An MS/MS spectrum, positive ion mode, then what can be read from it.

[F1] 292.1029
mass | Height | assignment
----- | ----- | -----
275.1751 | 31 | 
246.0973 | 48 | C10H16NO6+ (CH2O2 lost)
228.0867 | 47 | C10H14NO5+ (CH2O2 + H2O lost)
210.0762 | 32 | C10H12NO4+ (CH6O4 lost)
205.1057 | 14 | 
204.1024 | 65 | 
192.0656 | 39 | C10H10NO3+
182.0814 | 35 | C9H12NO3+
147.0446 | 35 | C9H7O2+
143.1183 | 17 | 
118.0866 | 16 | C5H12NO2+
86.0966 | 20 | C5H12N+
84.0810 | 21 | C5H10N+
72.0811 | 100 | C4H10N+
Call: Ion C11H18NO8+, likely [M+H]+ of C11H17NO8; structure open. Estimated probability 0.97. RT 0.9 min.

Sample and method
Source: Mus musculus
Instrument: Q Exactive
Study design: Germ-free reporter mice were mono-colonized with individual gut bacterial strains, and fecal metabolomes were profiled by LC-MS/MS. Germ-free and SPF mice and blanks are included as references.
Run details: material: feces; treatment: mono-colonized with Paraprevotella xylaniphila
Project: Mono-Colonized GF Reporter Mice
